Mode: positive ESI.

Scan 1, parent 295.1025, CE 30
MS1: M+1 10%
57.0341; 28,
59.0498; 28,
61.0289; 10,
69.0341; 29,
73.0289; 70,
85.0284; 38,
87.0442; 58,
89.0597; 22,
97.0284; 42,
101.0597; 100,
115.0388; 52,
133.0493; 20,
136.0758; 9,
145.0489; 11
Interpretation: The ion is C11H19O9+. Retention 419 s.
Peaks: 145.0489: C6H9O4+ | 133.0493: C5H9O4+ | 115.0388: C5H7O3+ | 101.0597: C5H9O2+ | 97.0284: C5H5O2+ | 89.0597: C4H9O2+ | 87.0442: C4H7O2+ | 85.0284: C4H5O2+ | 73.0289: C3H5O2+ | 69.0341: C4H5O+ | 61.0289: C2H5O2+ | 59.0498: C3H7O+ | 57.0341: C3H5O+

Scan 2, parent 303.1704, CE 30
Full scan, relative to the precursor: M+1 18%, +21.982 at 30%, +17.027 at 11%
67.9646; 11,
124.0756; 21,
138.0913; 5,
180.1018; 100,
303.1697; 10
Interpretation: Tentative composition C17H23N2O3+. Retention 420 s.
Peaks: 303.1697: C17H23N2O3+ precursor | 180.1018: C10H14NO2+ | 138.0913: C8H12NO+ | 124.0756: C7H10NO+

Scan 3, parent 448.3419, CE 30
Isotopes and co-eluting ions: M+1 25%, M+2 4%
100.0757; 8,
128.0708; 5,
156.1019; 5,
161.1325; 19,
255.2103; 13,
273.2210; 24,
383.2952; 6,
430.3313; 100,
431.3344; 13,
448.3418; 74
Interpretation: The ion is C27H46NO4+. Retention 420 s.
Peaks: 448.3418: C27H46NO4+ precursor | 430.3313: C27H44NO3+ loss of H2O | 383.2952: C26H39O2+ loss of CH7NO2 | 273.2210: C19H29O+ | 255.2103: C19H27+ | 161.1325: C12H17+ | 156.1019: C8H14NO2+ | 128.0708: C6H10NO2+ | 100.0757: C5H10NO+

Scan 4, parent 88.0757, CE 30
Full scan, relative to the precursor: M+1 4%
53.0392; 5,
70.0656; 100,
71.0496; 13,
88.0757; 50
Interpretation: C4H10NO+; most likely C4H9NO as [M+H]+. No structure assigned. Retention 422 s.
Possible structures for C4H9NO [M+H]+ (probability): 3-iminobutan-2-ol, CC(=N)C(C)O, p=13% | 4-iminobutan-2-ol, CC(O)CC=N, p=8% | 4-iminobutan-1-ol, N=CCCCO, p=5% | not listed, p=74%
Peaks: 88.0757: C4H10NO+ precursor | 71.0496: C4H7O+ loss of NH3 | 70.0656: C4H8N+ loss of H2O | 53.0392: C4H5+ loss of H2O + NH3

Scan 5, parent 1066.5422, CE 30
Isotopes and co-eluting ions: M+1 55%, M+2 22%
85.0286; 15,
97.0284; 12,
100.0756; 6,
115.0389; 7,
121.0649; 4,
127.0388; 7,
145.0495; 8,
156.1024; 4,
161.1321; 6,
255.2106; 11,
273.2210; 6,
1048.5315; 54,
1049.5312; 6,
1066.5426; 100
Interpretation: C50H84NO23+; most likely C50H83NO23 as [M+H]+. No structure assigned. Retention 423 s.
Possible structures for C50H83NO23 [M+H]+ (probability): CC1CNC2C(C)C3C(CC4C5CCC6CC(OC7OC(CO)C(OC8OC(CO)C(O)C(OC9OCC(O)C(O)C9O)C8OC8OC(CO)C(O)C(O)C8O)C(O)C7O)CCC6(C)C5CCC43C)OC2(O)C1O, p=21% | CC1C2C(CC3C4CCC5CC(OC6OC(CO)C(OC7OC(CO)C(O)C(OC8OCC(O)C(O)C8O)C7OC7OC(CO)C(O)C(O)C7O)C(O)C6O)CCC5(C)C4CCC32C)OC12NCC(CO)CC2O (in silico), p=3% | not listed, p=76%
Peaks: 1066.5426: C50H84NO23+ precursor | 1048.5315: C50H82NO22+ loss of H2O | 273.2210: C19H29O+ | 255.2106: C19H27+ | 161.1321: C12H17+ | 156.1024: C8H14NO2+ | 145.0495: C6H9O4+ | 127.0388: C6H7O3+ | 121.0649: C8H9O+ | 115.0389: C5H7O3+ | 100.0756: C5H10NO+ | 97.0284: C5H5O2+ | 85.0286: C4H5O2+

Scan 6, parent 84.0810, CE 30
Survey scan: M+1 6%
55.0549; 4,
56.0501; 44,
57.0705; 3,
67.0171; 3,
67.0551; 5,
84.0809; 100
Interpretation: The ion is C5H10N+. May be an in-source fragment. Retention 423 s.
Peaks: 84.0809: C5H10N+ precursor | 67.0551: C5H7+ loss of NH3 | 57.0705: C4H9+ loss of HCN | 56.0501: C3H6N+ loss of C2H4 | 55.0549: C4H7+ loss of CH3N

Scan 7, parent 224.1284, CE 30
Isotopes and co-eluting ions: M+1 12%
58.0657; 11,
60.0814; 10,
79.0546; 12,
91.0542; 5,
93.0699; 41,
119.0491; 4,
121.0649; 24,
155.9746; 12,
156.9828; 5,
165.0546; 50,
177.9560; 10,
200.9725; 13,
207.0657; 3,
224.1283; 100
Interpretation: The ion is C12H18NO3+. Retention 426 s.
Peaks: 224.1283: C12H18NO3+ precursor | 165.0546: C9H9O3+ loss of C3H9N | 121.0649: C8H9O+ | 119.0491: C8H7O+ | 93.0699: C7H9+ | 91.0542: C7H7+ | 79.0546: C6H7+ | 60.0814: C3H10N+ | 58.0657: C3H8N+

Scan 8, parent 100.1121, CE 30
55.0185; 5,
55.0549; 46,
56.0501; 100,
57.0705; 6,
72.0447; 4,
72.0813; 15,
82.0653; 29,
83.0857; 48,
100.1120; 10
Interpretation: C6H14N+; most likely C6H13N as [M+H]+. No structure assigned. Retention 426 s.
Possible structures for C6H13N [M+H]+ (probability): Cyclohexylamine, NC1CCCCC1, p=44% | not listed, p=56%
Peaks: 100.1120: C6H14N+ precursor | 83.0857: C6H11+ loss of NH3 | 72.0813: C4H10N+ loss of C2H4 | 57.0705: C4H9+ loss of C2H5N | 56.0501: C3H6N+ loss of C3H8 | 55.0549: C4H7+ loss of C2H7N

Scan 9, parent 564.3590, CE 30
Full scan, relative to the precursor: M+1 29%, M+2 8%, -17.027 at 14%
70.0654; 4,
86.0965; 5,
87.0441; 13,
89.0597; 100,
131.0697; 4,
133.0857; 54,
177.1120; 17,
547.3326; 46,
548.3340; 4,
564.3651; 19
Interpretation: The ion is C24H54NO13+. Retention 429 s.
Peaks: 564.3651: C24H54NO13+ precursor | 547.3326: C24H51O13+ loss of NH3 | 177.1120: C8H17O4+ | 131.0697: C6H11O3+ | 89.0597: C4H9O2+ | 87.0441: C4H7O2+

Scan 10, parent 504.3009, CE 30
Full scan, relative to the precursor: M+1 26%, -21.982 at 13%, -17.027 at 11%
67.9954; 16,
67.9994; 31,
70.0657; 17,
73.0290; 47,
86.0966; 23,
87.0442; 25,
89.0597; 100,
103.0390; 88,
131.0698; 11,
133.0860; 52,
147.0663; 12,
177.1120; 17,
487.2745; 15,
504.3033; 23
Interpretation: The ion is C21H46NO12+. Retention 431 s.
Peaks: 504.3033: C21H46NO12+ precursor | 487.2745: C21H43O12+ loss of NH3 | 177.1120: C8H17O4+ | 131.0698: C6H11O3+ | 103.0390: C4H7O3+ | 89.0597: C4H9O2+ | 87.0442: C4H7O2+ | 73.0290: C3H5O2+

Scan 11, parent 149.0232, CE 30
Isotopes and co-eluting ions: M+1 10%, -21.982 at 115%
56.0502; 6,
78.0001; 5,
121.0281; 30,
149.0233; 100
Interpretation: The ion is C8H5O3+. Retention 435 s.
Peaks: 149.0233: C8H5O3+ precursor | 121.0281: C7H5O2+ loss of CO

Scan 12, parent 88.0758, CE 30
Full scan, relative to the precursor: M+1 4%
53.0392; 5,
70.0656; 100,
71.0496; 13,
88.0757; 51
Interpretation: C4H10NO+; most likely C4H9NO as [M+H]+. No structure assigned. Retention 437 s.
Possible structures for C4H9NO [M+H]+ (probability): 3-iminobutan-2-ol, CC(=N)C(C)O, p=13% | 4-iminobutan-2-ol, CC(O)CC=N, p=8% | 4-iminobutan-1-ol, N=CCCCO, p=5% | not listed, p=74%
Peaks: 88.0757: C4H10NO+ precursor | 71.0496: C4H7O+ loss of NH3 | 70.0656: C4H8N+ loss of H2O | 53.0392: C4H5+ loss of H2O + NH3

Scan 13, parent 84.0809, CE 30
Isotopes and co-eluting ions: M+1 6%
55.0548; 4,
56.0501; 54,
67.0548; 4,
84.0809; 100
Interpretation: The ion is C5H10N+. May be an in-source fragment. Retention 438 s.
Peaks: 84.0809: C5H10N+ precursor | 67.0548: C5H7+ loss of NH3 | 56.0501: C3H6N+ loss of C2H4 | 55.0548: C4H7+ loss of CH3N

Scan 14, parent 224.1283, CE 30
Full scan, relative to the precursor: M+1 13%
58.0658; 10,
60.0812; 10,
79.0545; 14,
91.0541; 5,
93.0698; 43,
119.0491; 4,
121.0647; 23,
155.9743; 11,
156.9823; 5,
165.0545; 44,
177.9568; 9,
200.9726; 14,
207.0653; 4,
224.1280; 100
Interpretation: The ion is C12H18NO3+. Retention 442 s.
Peaks: 224.1280: C12H18NO3+ precursor | 165.0545: C9H9O3+ loss of C3H9N | 121.0647: C8H9O+ | 119.0491: C8H7O+ | 93.0698: C7H9+ | 91.0541: C7H7+ | 79.0545: C6H7+ | 60.0812: C3H10N+ | 58.0658: C3H8N+

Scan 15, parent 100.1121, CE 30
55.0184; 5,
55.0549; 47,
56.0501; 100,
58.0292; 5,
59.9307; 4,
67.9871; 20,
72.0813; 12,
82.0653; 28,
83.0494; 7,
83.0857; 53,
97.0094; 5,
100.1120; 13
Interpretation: C6H14N+; most likely C6H13N as [M+H]+. No structure assigned. Retention 442 s.
Possible structures for C6H13N [M+H]+ (probability): Cyclohexylamine, NC1CCCCC1, p=44% | not listed, p=56%
Peaks: 100.1120: C6H14N+ precursor | 83.0857: C6H11+ loss of NH3 | 72.0813: C4H10N+ loss of C2H4 | 56.0501: C3H6N+ loss of C3H8 | 55.0549: C4H7+ loss of C2H7N

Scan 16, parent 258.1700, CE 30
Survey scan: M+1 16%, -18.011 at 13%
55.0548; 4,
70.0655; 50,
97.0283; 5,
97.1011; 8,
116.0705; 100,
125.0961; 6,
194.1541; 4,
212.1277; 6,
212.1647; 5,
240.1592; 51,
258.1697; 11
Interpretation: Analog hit: 3-hydroxynonanoyl proline | CCCCCCC(O)CC(=O)N1CCCC1C(=O)O | [M+H]+ | delta -14.0157 | -CH2. Formula C13H23NO4, [M+H]+. Suggests one CH2 fewer (demethylated form or lower homolog). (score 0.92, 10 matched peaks). Retention 448 s.
Peaks: 258.1697: C13H24NO4+ precursor | 240.1592: C13H22NO3+ loss of H2O | 212.1647: C12H22NO2+ loss of CH2O2 | 194.1541: C12H20NO+ loss of CH2O2 + H2O | 125.0961: C8H13O+ | 116.0705: C5H10NO2+ | 97.1011: C7H13+ | 70.0655: C4H8N+ | 55.0548: C4H7+

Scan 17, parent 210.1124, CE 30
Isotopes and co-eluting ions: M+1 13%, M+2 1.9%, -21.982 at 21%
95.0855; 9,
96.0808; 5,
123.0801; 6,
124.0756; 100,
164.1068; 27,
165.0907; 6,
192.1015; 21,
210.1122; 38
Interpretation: C11H16NO3+; most likely C11H15NO3 as [M+H]+. No structure assigned. Retention 449 s.
Peaks: 210.1122: C11H16NO3+ precursor | 192.1015: C11H14NO2+ loss of H2O | 165.0907: C10H13O2+ loss of CH3NO | 164.1068: C10H14NO+ loss of CH2O2 | 124.0756: C7H10NO+ loss of C4H6O2 | 123.0801: C8H11O+ loss of C3H5NO2 | 96.0808: C6H10N+ | 95.0855: C7H11+

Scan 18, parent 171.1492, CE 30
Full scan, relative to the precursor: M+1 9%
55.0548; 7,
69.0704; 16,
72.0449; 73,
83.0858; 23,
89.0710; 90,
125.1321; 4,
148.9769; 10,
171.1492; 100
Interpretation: C9H19N2O+; most likely C9H18N2O as [M+H]+. No structure assigned. Retention 450 s.
Possible structures for C9H18N2O [M+H]+ (probability): 3-Cyclohexyl-1,1-dimethylurea, CN(C)C(=O)NC1CCCCC1, p=28% | not listed, p=72%
Peaks: 171.1492: C9H19N2O+ precursor | 89.0710: C3H9N2O+ loss of C6H10 | 83.0858: C6H11+ loss of C3H8N2O | 72.0449: C3H6NO+ loss of C6H13N | 69.0704: C5H9+ | 55.0548: C4H7+

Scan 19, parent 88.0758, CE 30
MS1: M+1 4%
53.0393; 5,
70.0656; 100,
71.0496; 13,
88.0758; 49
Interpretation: C4H10NO+; most likely C4H9NO as [M+H]+. No structure assigned. Retention 452 s.
Possible structures for C4H9NO [M+H]+ (probability): 3-iminobutan-2-ol, CC(=N)C(C)O, p=13% | 4-iminobutan-2-ol, CC(O)CC=N, p=8% | 4-iminobutan-1-ol, N=CCCCO, p=5% | not listed, p=74%
Peaks: 88.0758: C4H10NO+ precursor | 71.0496: C4H7O+ loss of NH3 | 70.0656: C4H8N+ loss of H2O | 53.0393: C4H5+ loss of H2O + NH3

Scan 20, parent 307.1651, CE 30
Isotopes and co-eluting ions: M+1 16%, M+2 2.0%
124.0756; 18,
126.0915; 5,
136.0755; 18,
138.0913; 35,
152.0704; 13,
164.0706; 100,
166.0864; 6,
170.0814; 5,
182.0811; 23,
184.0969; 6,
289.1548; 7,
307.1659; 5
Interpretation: The ion is C16H23N2O4+. Retention 455 s.
Peaks: 307.1659: C16H23N2O4+ precursor | 289.1548: C16H21N2O3+ loss of H2O | 184.0969: C9H14NO3+ | 182.0811: C9H12NO3+ | 170.0814: C8H12NO3+ | 166.0864: C9H12NO2+ | 164.0706: C9H10NO2+ | 152.0704: C8H10NO2+ | 138.0913: C8H12NO+ | 136.0755: C8H10NO+ | 126.0915: C7H12NO+ | 124.0756: C7H10NO+

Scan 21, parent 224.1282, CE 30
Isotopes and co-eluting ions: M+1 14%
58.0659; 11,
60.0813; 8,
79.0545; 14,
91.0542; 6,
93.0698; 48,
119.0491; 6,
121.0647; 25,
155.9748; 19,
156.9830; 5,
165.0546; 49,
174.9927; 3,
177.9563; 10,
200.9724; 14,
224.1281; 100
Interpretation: The ion is C12H18NO3+. Retention 463 s.
Peaks: 224.1281: C12H18NO3+ precursor | 165.0546: C9H9O3+ loss of C3H9N | 121.0647: C8H9O+ | 119.0491: C8H7O+ | 93.0698: C7H9+ | 91.0542: C7H7+ | 79.0545: C6H7+ | 60.0813: C3H10N+ | 58.0659: C3H8N+

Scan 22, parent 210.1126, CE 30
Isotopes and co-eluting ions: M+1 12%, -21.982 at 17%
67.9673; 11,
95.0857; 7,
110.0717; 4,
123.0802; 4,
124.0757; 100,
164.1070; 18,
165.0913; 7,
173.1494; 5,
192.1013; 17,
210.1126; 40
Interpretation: C11H16NO3+; most likely C11H15NO3 as [M+H]+. No structure assigned. Retention 465 s.
Peaks: 210.1126: C11H16NO3+ precursor | 192.1013: C11H14NO2+ loss of H2O | 165.0913: C10H13O2+ loss of CH3NO | 164.1070: C10H14NO+ loss of CH2O2 | 124.0757: C7H10NO+ loss of C4H6O2 | 123.0802: C8H11O+ loss of C3H5NO2 | 95.0857: C7H11+

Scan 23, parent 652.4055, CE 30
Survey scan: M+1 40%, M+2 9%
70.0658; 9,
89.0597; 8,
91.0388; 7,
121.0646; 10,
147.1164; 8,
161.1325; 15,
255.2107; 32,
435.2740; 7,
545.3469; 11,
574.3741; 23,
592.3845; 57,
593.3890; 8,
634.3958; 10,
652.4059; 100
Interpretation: The ion is C35H58NO10+. Retention 465 s.
Peaks: 652.4059: C35H58NO10+ precursor | 634.3958: C35H56NO9+ loss of H2O | 592.3845: C33H54NO8+ loss of C2H4O2 | 574.3741: C33H52NO7+ loss of C2H6O3 | 545.3469: C32H49O7+ | 435.2740: C25H39O6+ | 255.2107: C19H27+ | 161.1325: C12H17+ | 147.1164: C11H15+ | 121.0646: C8H9O+ | 91.0388: C3H7O3+ | 70.0658: C4H8N+

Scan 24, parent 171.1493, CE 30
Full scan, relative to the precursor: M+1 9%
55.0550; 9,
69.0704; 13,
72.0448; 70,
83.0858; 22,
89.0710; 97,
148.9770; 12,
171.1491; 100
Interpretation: C9H19N2O+; most likely C9H18N2O as [M+H]+. No structure assigned. Retention 466 s.
Possible structures for C9H18N2O [M+H]+ (probability): 3-Cyclohexyl-1,1-dimethylurea, CN(C)C(=O)NC1CCCCC1, p=28% | not listed, p=72%
Peaks: 171.1491: C9H19N2O+ precursor | 89.0710: C3H9N2O+ loss of C6H10 | 83.0858: C6H11+ loss of C3H8N2O | 72.0448: C3H6NO+ loss of C6H13N | 69.0704: C5H9+ | 55.0550: C4H7+

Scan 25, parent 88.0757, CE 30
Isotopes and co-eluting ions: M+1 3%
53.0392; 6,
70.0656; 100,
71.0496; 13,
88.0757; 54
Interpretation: C4H10NO+; most likely C4H9NO as [M+H]+. No structure assigned. Retention 468 s.
Possible structures for C4H9NO [M+H]+ (probability): 3-aminobut-3-en-2-ol, C=C(N)C(C)O, p=6% | 1-aminobut-3-en-1-ol, C=CCC(N)O, p=4% | 2-methylazetidin-2-ol, CC1(O)CCN1, p=4% | not listed, p=86%
Peaks: 88.0757: C4H10NO+ precursor | 71.0496: C4H7O+ loss of NH3 | 70.0656: C4H8N+ loss of H2O | 53.0392: C4H5+ loss of H2O + NH3

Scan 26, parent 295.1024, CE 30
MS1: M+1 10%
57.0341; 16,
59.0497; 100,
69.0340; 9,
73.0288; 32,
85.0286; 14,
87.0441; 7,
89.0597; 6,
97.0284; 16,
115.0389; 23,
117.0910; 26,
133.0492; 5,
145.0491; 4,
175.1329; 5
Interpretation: The ion is C11H19O9+. Retention 469 s.
Possible structures for C11H20O10 [M+H-H2O]+ (probability): Vicianose, OC1COC(OCC2OC(O)C(O)C(O)C2O)C(O)C1O, p=15% | not listed, p=85%
Peaks: 145.0491: C6H9O4+ | 133.0492: C5H9O4+ | 117.0910: C6H13O2+ | 115.0389: C5H7O3+ | 97.0284: C5H5O2+ | 89.0597: C4H9O2+ | 87.0441: C4H7O2+ | 85.0286: C4H5O2+ | 73.0288: C3H5O2+ | 69.0340: C4H5O+ | 59.0497: C3H7O+ | 57.0341: C3H5O+

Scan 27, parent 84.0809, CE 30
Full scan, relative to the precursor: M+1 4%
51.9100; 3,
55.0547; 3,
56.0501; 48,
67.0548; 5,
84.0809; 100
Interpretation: The ion is C5H10N+. May be an in-source fragment. Retention 470 s.
Peaks: 84.0809: C5H10N+ precursor | 67.0548: C5H7+ loss of NH3 | 56.0501: C3H6N+ loss of C2H4 | 55.0547: C4H7+ loss of CH3N

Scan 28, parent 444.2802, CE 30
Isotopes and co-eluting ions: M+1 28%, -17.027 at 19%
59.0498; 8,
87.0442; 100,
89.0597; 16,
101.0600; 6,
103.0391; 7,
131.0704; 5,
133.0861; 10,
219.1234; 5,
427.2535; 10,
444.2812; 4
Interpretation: C19H42NO10+; most likely C19H38O10 as [M+NH4]+. No structure assigned. Retention 476 s.
Possible structures for C19H38O10 [M+NH4]+ (probability): CCOC(=O)CCOCCOCCOCCOCCOCCOCCOCCO, p=8% | COCCOCCOCCOCCOCCOCCOCCOCCOC(C)=O, p=3% | CCOC(=O)COCCOCCOCCOCCOCCOCCOCCOC, p=3% | OCCOCCOCCOCCOCCOCCOCCOCCOCC1CO1, p=3% | not listed, p=83%
Peaks: 444.2812: C19H42NO10+ precursor | 427.2535: C19H39O10+ loss of NH3 | 219.1234: C10H19O5+ | 131.0704: C6H11O3+ | 103.0391: C4H7O3+ | 101.0600: C5H9O2+ | 89.0597: C4H9O2+ | 87.0442: C4H7O2+ | 59.0498: C3H7O+

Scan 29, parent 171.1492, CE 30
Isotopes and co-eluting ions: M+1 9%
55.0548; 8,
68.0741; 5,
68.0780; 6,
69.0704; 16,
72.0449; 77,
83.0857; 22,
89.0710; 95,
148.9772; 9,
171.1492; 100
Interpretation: C9H19N2O+; most likely C9H18N2O as [M+H]+. No structure assigned. Retention 482 s.
Possible structures for C9H18N2O [M+H]+ (probability): 3-Cyclohexyl-1,1-dimethylurea, CN(C)C(=O)NC1CCCCC1, p=28% | not listed, p=72%
Peaks: 171.1492: C9H19N2O+ precursor | 89.0710: C3H9N2O+ loss of C6H10 | 83.0857: C6H11+ loss of C3H8N2O | 72.0449: C3H6NO+ loss of C6H13N | 69.0704: C5H9+ | 55.0548: C4H7+

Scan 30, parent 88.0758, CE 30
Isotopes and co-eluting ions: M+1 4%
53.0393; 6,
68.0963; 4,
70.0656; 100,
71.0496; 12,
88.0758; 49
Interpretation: C4H10NO+; most likely C4H9NO as [M+H]+. No structure assigned. Retention 484 s.
Possible structures for C4H9NO [M+H]+ (probability): 3-iminobutan-2-ol, CC(=N)C(C)O, p=13% | 4-iminobutan-2-ol, CC(O)CC=N, p=8% | 4-iminobutan-1-ol, N=CCCCO, p=5% | not listed, p=74%
Peaks: 88.0758: C4H10NO+ precursor | 71.0496: C4H7O+ loss of NH3 | 70.0656: C4H8N+ loss of H2O | 53.0393: C4H5+ loss of H2O + NH3

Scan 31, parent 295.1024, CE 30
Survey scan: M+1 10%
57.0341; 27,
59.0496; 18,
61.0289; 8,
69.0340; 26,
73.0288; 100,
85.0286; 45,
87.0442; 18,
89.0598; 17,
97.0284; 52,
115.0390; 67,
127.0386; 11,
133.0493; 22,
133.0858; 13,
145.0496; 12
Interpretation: The ion is C11H19O9+. Retention 485 s.
Peaks: 145.0496: C6H9O4+ | 133.0493: C5H9O4+ | 127.0386: C6H7O3+ | 115.0390: C5H7O3+ | 97.0284: C5H5O2+ | 89.0598: C4H9O2+ | 87.0442: C4H7O2+ | 85.0286: C4H5O2+ | 73.0288: C3H5O2+ | 69.0340: C4H5O+ | 61.0289: C2H5O2+ | 59.0496: C3H7O+ | 57.0341: C3H5O+

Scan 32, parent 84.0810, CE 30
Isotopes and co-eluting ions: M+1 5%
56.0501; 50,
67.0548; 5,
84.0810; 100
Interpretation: The ion is C5H10N+. Retention 486 s.
Possible structures for C5H9N [M+H]+ (probability): Pentanenitrile, CCCCC#N, p=24% | 2-methyl-3-methylideneazetidine, C=C1CNC1C, p=4% | not listed, p=72%
Peaks: 84.0810: C5H10N+ precursor | 67.0548: C5H7+ loss of NH3 | 56.0501: C3H6N+ loss of C2H4

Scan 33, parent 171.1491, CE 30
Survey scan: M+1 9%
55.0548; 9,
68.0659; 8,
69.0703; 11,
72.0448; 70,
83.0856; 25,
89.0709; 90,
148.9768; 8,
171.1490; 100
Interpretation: C9H19N2O+; most likely C9H18N2O as [M+H]+. No structure assigned. Retention 498 s.
Possible structures for C9H18N2O [M+H]+ (probability): 3-Cyclohexyl-1,1-dimethylurea, CN(C)C(=O)NC1CCCCC1, p=28% | not listed, p=72%
Peaks: 171.1490: C9H19N2O+ precursor | 89.0709: C3H9N2O+ loss of C6H10 | 83.0856: C6H11+ loss of C3H8N2O | 72.0448: C3H6NO+ loss of C6H13N | 69.0703: C5H9+ | 55.0548: C4H7+

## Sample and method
MS platform: Thermo Scientific Q Exactive Plus
